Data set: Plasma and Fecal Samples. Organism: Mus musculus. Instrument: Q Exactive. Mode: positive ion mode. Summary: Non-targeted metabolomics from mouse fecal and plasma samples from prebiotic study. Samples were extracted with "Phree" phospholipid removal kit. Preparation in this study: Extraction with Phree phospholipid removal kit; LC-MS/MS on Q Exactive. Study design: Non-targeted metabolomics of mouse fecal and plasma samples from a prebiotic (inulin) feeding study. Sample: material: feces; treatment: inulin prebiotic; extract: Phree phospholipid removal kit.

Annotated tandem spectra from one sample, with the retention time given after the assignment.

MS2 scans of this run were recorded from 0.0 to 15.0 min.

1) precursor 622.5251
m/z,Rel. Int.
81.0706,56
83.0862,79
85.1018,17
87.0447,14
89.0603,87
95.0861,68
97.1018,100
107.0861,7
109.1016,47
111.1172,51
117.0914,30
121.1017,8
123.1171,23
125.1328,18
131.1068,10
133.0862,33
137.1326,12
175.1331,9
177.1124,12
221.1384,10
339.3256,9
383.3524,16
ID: Ion C34H72NO8+, likely [M+NH4]+ of C34H68O8; structure open. Estimated probability 0.88. Observed at 11.0 min.
Peak formulas, by exact mass: m/z 339.3256 C22H43O2+ | m/z 175.1331 C9H19O3+ | m/z 137.1326 C10H17+ | m/z 131.1068 C7H15O2+ | m/z 125.1328 C9H17+ | m/z 123.1171 C9H15+ | m/z 121.1017 C9H13+ | m/z 117.0914 C6H13O2+ | m/z 111.1172 C8H15+ | m/z 109.1016 C8H13+ | m/z 107.0861 C8H11+ | m/z 97.1018 C7H13+ | m/z 95.0861 C7H11+ | m/z 87.0447 C4H7O2+ | m/z 85.1018 C6H13+ | m/z 83.0862 C6H11+ | m/z 81.0706 C6H9+

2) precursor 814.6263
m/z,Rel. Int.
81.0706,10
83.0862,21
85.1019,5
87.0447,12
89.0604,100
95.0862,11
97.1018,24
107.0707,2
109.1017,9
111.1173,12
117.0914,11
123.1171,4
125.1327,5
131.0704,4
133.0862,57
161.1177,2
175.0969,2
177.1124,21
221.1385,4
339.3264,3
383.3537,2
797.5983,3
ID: Ion C42H88NO13+, likely [M+NH4]+ of C42H84O13; structure open. Class: Organooxygen compounds. Estimated probability 0.97. Observed at 10.7 min.
Ranked candidates for C42H84O13 [M+NH4]+: CCCCCCCCC=CCCCCCCCCOCCOCCOCCOCCOCCOCCOCCOCCOCCOCCOCCOCCO (in silico): 14% | none of these: 86%
Peak formulas, by exact mass: m/z 221.1385 C10H21O5+ | m/z 177.1124 C8H17O4+ | m/z 133.0862 C6H13O3+ | m/z 125.1327 C9H17+ | m/z 117.0914 C6H13O2+ | m/z 111.1173 C8H15+ | m/z 109.1017 C8H13+ | m/z 97.1018 C7H13+ | m/z 95.0862 C7H11+ | m/z 89.0604 C4H9O2+ | m/z 87.0447 C4H7O2+ | m/z 85.1019 C6H13+ | m/z 83.0862 C6H11+ | m/z 81.0706 C6H9+

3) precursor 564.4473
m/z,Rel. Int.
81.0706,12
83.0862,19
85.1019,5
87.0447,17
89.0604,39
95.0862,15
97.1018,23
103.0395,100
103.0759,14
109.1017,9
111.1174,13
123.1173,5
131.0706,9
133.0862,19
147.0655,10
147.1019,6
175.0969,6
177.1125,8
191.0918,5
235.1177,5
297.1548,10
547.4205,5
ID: Composition C30H62NO8+; not identified further. Another ion of the same compound would help confirm this. Estimated probability 0.93. Observed at 10.7 min.
Peak formulas, by exact mass: m/z 547.4205 C30H59O8+ loss of NH3 | m/z 297.1548 C12H25O8+ | m/z 235.1177 C10H19O6+ | m/z 191.0918 C8H15O5+ | m/z 175.0969 C8H15O4+ | m/z 147.1019 C7H15O3+ | m/z 147.0655 C6H11O4+ | m/z 131.0706 C6H11O3+ | m/z 123.1173 C9H15+ | m/z 111.1174 C8H15+ | m/z 109.1017 C8H13+ | m/z 103.0759 C5H11O2+ | m/z 103.0395 C4H7O3+ | m/z 97.1018 C7H13+ | m/z 95.0862 C7H11+ | m/z 87.0447 C4H7O2+ | m/z 85.1019 C6H13+ | m/z 83.0862 C6H11+ | m/z 81.0706 C6H9+

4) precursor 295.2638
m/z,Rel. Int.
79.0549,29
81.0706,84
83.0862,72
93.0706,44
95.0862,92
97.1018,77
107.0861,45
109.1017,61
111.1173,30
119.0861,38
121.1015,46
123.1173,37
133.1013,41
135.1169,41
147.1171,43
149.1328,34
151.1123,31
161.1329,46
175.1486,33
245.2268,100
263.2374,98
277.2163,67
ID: Composition C19H35O2+; not identified further. Class: Fatty Acyls. Estimated probability 1.00. Observed at 15.0 min.
Peak formulas, by exact mass: m/z 263.2374 C18H31O+ loss of CH4O | m/z 245.2268 C18H29+ loss of CH6O2 | m/z 161.1329 C12H17+ | m/z 151.1123 C10H15O+ | m/z 149.1328 C11H17+ | m/z 147.1171 C11H15+ | m/z 135.1169 C10H15+ | m/z 133.1013 C10H13+ | m/z 123.1173 C9H15+ | m/z 121.1015 C9H13+ | m/z 119.0861 C9H11+ | m/z 111.1173 C8H15+ | m/z 109.1017 C8H13+ | m/z 107.0861 C8H11+ | m/z 97.1018 C7H13+ | m/z 95.0862 C7H11+ | m/z 93.0706 C7H9+ | m/z 83.0862 C6H11+ | m/z 81.0706 C6H9+ | m/z 79.0549 C6H7+

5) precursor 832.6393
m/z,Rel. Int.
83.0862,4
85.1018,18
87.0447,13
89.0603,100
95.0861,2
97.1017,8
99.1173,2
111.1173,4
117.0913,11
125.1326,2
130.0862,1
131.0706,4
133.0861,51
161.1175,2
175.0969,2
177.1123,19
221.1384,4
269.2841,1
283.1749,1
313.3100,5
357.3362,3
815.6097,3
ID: Ion C42H90NO14+, likely [M+NH4]+ of C42H86O14; structure open. Estimated probability 0.96. Observed at 10.6 min.
Ranked candidates for C42H86O14 [M+NH4]+: CCCCCCCCCCCCCCCCOCCOCCOCCOCCOCCOCCOCCOCCOCCOCCOCCOCCOCCO: 30% | none of these: 70%
Peak formulas, by exact mass: m/z 313.3100 C20H41O2+ | m/z 177.1123 C8H17O4+ | m/z 133.0861 C6H13O3+ | m/z 117.0913 C6H13O2+ | m/z 97.1017 C7H13+ | m/z 89.0603 C4H9O2+ | m/z 87.0447 C4H7O2+ | m/z 85.1018 C6H13+ | m/z 83.0862 C6H11+

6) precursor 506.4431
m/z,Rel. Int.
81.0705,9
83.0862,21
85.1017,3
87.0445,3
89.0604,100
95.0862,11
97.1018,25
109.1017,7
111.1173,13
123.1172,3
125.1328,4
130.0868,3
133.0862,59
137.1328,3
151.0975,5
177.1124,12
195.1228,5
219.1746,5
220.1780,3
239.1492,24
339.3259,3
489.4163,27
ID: Ion C28H60NO6+, likely [M+NH4]+ of C28H56O6; structure open. Estimated probability 0.98. Observed at 10.8 min.
Ranked candidates for C28H56O6 [M+NH4]+: CCCCCCCCC=CCCCCCCCCOCCOCCOCCOCCOCCO: 49% | none of these: 51%
Peak formulas, by exact mass: m/z 489.4163 C28H57O6+ loss of NH3 | m/z 239.1492 C10H23O6+ | m/z 219.1746 C15H23O+ | m/z 195.1228 C8H19O5+ | m/z 151.0975 C6H15O4+ | m/z 125.1328 C9H17+ | m/z 111.1173 C8H15+ | m/z 109.1017 C8H13+ | m/z 97.1018 C7H13+ | m/z 95.0862 C7H11+ | m/z 83.0862 C6H11+ | m/z 81.0705 C6H9+

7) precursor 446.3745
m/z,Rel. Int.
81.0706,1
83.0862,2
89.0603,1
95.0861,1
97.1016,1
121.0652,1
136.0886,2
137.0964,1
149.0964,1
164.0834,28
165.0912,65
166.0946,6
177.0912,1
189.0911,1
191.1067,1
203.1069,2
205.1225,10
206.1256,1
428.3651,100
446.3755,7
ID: Formula only (level 4): C27H47N3O2, [M+H]+. Observed at 10.7 min.
Peak formulas, by exact mass: m/z 446.3755 C27H48N3O2+ (precursor) | m/z 428.3651 C27H46N3O+ loss of H2O | m/z 205.1225 C13H17O2+ | m/z 165.0912 C10H13O2+ | m/z 164.0834 C10H12O2+•

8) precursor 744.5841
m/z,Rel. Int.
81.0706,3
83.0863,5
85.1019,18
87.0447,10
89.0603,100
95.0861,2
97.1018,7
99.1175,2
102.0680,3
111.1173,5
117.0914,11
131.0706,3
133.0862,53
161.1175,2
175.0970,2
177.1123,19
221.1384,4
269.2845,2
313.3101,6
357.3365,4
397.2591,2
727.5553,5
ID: Ion C38H82NO12+, likely [M+NH4]+ of C38H78O12; structure open. Class: Organooxygen compounds. Estimated probability 0.95. Observed at 10.6 min.
Ranked candidates for C38H78O12 [M+NH4]+: CCCCCCCCCCCCCCCCOCCOCCOCCOCCOCCOCCOCCOCCOCCOCCOCCO: 44% | none of these: 56%
Peak formulas, by exact mass: m/z 727.5553 C38H79O12+ loss of NH3 | m/z 313.3101 C20H41O2+ | m/z 221.1384 C10H21O5+ | m/z 177.1123 C8H17O4+ | m/z 133.0862 C6H13O3+ | m/z 117.0914 C6H13O2+ | m/z 111.1173 C8H15+ | m/z 97.1018 C7H13+ | m/z 89.0603 C4H9O2+ | m/z 87.0447 C4H7O2+ | m/z 85.1019 C6H13+ | m/z 83.0863 C6H11+
